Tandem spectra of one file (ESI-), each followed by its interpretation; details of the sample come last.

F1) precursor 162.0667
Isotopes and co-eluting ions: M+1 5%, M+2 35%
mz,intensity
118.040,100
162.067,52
Tentative composition C8H8N3O-. (p = 0.72). RT = 1.7 min Collision energy 57.
Assigned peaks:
162.067 C8H8N3O- (precursor)
118.040 C6H4N3- (loss of C2H4O)

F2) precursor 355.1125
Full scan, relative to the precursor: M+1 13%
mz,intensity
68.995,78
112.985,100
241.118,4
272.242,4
C13H18F3N2O6-; most likely C11H18N2O4 as [M+CF3COO]-. No structure assigned. Likely class: Carboxylic acids and derivatives. This ion alone may not settle the call. (p = 0.93). RT = 1.6 min Collision energy 57.
Assigned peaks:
112.985 C2F3O2-
68.995 CF3-

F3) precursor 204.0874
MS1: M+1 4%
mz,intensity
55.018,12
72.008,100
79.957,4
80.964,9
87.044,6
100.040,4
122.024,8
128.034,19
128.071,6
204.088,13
C8H14NO5-; most likely C8H15NO5 as [M-H]-. No structure assigned. Likely class: Carboxylic acids and derivatives. (p = 0.76). RT = 1.7 min Collision energy 57.
Possible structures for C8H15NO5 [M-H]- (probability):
COC(=O)C(C)NC(C(=O)O)C(C)O (in silico): 19%
3-hydroxy-2-(2-methoxypropanoylamino)butanoic acid, COC(C)C(=O)NC(C(=O)O)C(C)O: 6%
CC1(C)OCC(C(O)C(N)C(=O)O)O1: 3%
something else: 72%
Assigned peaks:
204.088 C8H14NO5- (precursor)
128.071 C6H10NO2- (loss of C2H4O3)
128.034 C5H6NO3- (loss of C3H8O2)
122.024 C6H4NO2- (loss of C2H10O3)
87.044 C4H7O2- (loss of C4H7NO3)
72.008 C2H2NO2- (loss of C6H12O3)
55.018 C3H3O- (loss of C5H11NO4)

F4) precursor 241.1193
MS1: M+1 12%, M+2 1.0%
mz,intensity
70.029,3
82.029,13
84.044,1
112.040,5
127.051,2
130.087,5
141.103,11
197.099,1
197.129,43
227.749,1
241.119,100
C11H17N2O4-; most likely C11H18N2O4 as [M-H]-. No structure assigned. (p = 0.99). RT = 1.6 min Collision energy 57.
Possible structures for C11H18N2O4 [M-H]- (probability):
Pyroglutamylleucine, CC(C)CC(NC(=O)C1CCC(=O)N1)C(=O)O: 41%
PyroglutamylIsoleucine, CCC(C)C(NC(=O)C1CCC(=O)N1)C(=O)O: 28%
2-[(5-oxopyrrolidine-2-carbonyl)amino]hexanoic acid, CCCCC(NC(=O)C1CCC(=O)N1)C(=O)O: 5%
something else: 26%
Assigned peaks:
241.119 C11H17N2O4- (precursor)
197.129 C10H17N2O2- (loss of CO2)
141.103 C7H13N2O- (loss of C4H4O3)
130.087 C6H12NO2- (loss of C5H5NO2)
127.051 C5H7N2O2- (loss of C6H10O2)
112.040 C5H6NO2- (loss of C6H11NO2)
82.029 C4H4NO- (loss of C7H13NO3)
70.029 C3H4NO- (loss of C8H13NO3)

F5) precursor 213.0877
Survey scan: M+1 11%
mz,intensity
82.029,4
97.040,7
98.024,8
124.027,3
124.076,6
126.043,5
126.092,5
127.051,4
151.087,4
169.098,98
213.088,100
Ion formula C9H13N2O4-; adduct and structure open. (p = 1.00). RT = 1.7 min Collision energy 57.
Assigned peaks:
213.088 C9H13N2O4- (precursor)
169.098 C8H13N2O2- (loss of CO2)
151.087 C8H11N2O- (loss of CH2O3)
126.092 C7H12NO- (loss of C2HNO3)
124.076 C7H10NO- (loss of C2H3NO3)
98.024 C4H4NO2- (loss of C5H9NO2)
97.040 C4H5N2O- (loss of C5H8O3)

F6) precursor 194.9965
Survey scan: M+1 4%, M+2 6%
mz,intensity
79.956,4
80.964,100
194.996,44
C5H7O6S-; most likely C5H8O6S as [M-H]-. No structure assigned. (p = 0.99). RT = 1.6 min Collision energy 57.
Possible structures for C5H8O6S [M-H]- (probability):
O=C(O)C(=O)CCCS(=O)(=O)O (in silico): 7%
2-oxo-4-sulfopentanoic acid, CC(CC(=O)C(=O)O)S(=O)(=O)O: 5%
COC(=O)C(=O)CCS(=O)(=O)O (in silico): 3%
something else: 85%
Assigned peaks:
194.996 C5H7O6S- (precursor)
80.964 HO3S- (loss of C5H6O3)

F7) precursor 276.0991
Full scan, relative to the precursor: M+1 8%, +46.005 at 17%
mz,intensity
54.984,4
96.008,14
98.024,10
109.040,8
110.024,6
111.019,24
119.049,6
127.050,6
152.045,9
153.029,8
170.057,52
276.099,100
C13H14N3O4-; most likely C13H15N3O4 as [M-H]-. No structure assigned. Likely class: Carboxylic acids and derivatives. (p = 0.92). RT = 1.7 min Collision energy 57.
Possible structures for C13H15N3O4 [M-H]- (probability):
NC(=O)CC1NC(=O)C(Cc2ccc(O)cc2)NC1=O (in silico): 18%
O=C1CNC(=O)C(Cc2ccc(O)cc2)NC(=O)CN1 (in silico): 3%
something else: 79%
Assigned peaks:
276.099 C13H14N3O4- (precursor)
170.057 C6H8N3O3- (loss of C7H6O)
153.029 C6H5N2O3- (loss of C7H9NO)
152.045 C6H6N3O2- (loss of C7H8O2)
127.050 C5H7N2O2- (loss of C8H7NO2)
119.049 C8H7O- (loss of C5H7N3O3)
111.019 C4H3N2O2- (loss of C9H11NO2)
110.024 C5H4NO2- (loss of C8H10N2O2)
109.040 C5H5N2O- (loss of C8H9NO3)
98.024 C4H4NO2- (loss of C9H10N2O2)
96.008 C4H2NO2- (loss of C9H12N2O2)

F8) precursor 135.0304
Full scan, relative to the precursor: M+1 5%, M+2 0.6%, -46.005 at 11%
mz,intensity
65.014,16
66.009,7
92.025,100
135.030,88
Ion formula C5H3N4O-; adduct and structure open. Likely class: Imidazopyrimidines. (p = 1.00). RT = 1.7 min Collision energy 57.
Assigned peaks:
135.030 C5H3N4O- (precursor)
92.025 C4H2N3- (loss of HNCO)
65.014 C3HN2- (loss of C2H2N2O)

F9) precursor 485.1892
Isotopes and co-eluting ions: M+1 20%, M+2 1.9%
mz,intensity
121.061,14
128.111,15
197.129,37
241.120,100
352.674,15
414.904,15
No confident match or formula. RT = 1.7 min Collision energy 57.

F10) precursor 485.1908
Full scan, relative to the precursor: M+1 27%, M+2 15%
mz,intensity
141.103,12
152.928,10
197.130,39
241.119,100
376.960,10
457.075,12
Unassigned. RT = 1.6 min Collision energy 57.

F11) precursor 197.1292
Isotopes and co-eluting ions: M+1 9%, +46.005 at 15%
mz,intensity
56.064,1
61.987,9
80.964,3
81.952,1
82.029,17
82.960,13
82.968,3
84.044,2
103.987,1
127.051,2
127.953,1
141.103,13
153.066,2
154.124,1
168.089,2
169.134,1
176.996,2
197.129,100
Ion formula C10H17N2O2-; adduct and structure open. (p = 0.99). RT = 1.6 min Collision energy 57.
Assigned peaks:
197.129 C10H17N2O2- (precursor)
169.134 C9H17N2O- (loss of CO)
153.066 C7H9N2O2- (loss of C3H8)
141.103 C7H13N2O- (loss of C3H4O)
127.051 C5H7N2O2- (loss of C5H10)
84.044 C4H6NO- (loss of C6H11NO)
82.029 C4H4NO- (loss of C6H13NO)

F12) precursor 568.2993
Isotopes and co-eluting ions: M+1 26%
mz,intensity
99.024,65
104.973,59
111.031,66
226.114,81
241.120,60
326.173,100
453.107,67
Unassigned. RT = 1.6 min Collision energy 57.

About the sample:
MS platform: Thermo Q Exactive HF hybrid Orbitrap
This injection: run type: medium control; dose: 20 µM; medium: Brain Heart Infusion; treatment: Carisoprodol; material: bacterial growth medium; sample source: bacterial growth media
Data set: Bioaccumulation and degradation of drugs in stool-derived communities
